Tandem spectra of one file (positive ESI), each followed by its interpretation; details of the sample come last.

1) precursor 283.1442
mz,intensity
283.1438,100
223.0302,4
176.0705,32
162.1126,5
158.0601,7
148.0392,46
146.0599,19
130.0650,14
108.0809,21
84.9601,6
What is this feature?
Likely formula C17H18N2O2 ([M+H]+, ion C17H19N2O2+). Observed at 54 s.
Peak formulas, by exact mass: m/z 108.0809 C7H10N+ (C10H9NO2 lost); m/z 130.0650 C9H8N+ (C8H11NO2 lost); m/z 146.0599 C9H8NO+ (C8H11NO lost); m/z 148.0392 C8H6NO2+ (C9H13N lost); m/z 158.0601 C10H8NO+ (C7H11NO lost); m/z 176.0705 C10H10NO2+ (C7H9N lost); m/z 283.1438 C17H19N2O2+ (precursor)

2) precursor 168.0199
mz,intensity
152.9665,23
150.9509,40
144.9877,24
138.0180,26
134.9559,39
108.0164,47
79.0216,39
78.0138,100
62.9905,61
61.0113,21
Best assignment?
Unassigned. Observed at 57 s.

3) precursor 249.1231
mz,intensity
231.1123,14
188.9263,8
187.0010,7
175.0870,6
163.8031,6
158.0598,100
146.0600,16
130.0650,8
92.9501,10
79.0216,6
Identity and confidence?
Composition C13H17N2O3+; not identified further. Observed at 63 s.
Peak formulas, by exact mass: m/z 130.0650 C9H8N+ (C4H9NO3 lost); m/z 146.0600 C9H8NO+ (C4H9NO2 lost); m/z 158.0598 C10H8NO+ (C3H9NO2 lost); m/z 175.0870 C10H11N2O+ (C3H6O2 lost); m/z 231.1123 C13H15N2O2+ (H2O lost)

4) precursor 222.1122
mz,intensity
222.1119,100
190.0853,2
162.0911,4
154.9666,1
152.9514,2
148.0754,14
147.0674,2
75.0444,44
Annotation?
Tentative composition C12H16NO3+. Observed at 64 s.
Peak formulas, by exact mass: m/z 75.0444 C3H7O2+ (C9H9NO lost); m/z 148.0754 C9H10NO+ (C3H6O2 lost); m/z 162.0911 C10H12NO+ (C2H4O2 lost); m/z 190.0853 C11H12NO2+ (CH4O lost); m/z 222.1119 C12H16NO3+ (precursor)

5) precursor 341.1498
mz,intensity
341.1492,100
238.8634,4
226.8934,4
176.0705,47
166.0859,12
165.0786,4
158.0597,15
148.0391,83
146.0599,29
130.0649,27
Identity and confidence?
Composition C19H21N2O4+; not identified further. Observed at 67 s.
Peak formulas, by exact mass: m/z 130.0649 C9H8N+; m/z 146.0599 C9H8NO+ (C10H13NO3 lost); m/z 148.0391 C8H6NO2+ (C11H15NO2 lost); m/z 158.0597 C10H8NO+ (C9H13NO3 lost); m/z 166.0859 C9H12NO2+ (C10H9NO2 lost); m/z 176.0705 C10H10NO2+ (C9H11NO2 lost); m/z 341.1492 C19H21N2O4+ (precursor)

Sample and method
MS platform: LTQ Orbitrap
Material: pure plant-isolated natural compound
Run type: standard
Method: positive mode, LTQ Orbitrap
Title: MSMS-Chooser-[PF017811-01]
Accession: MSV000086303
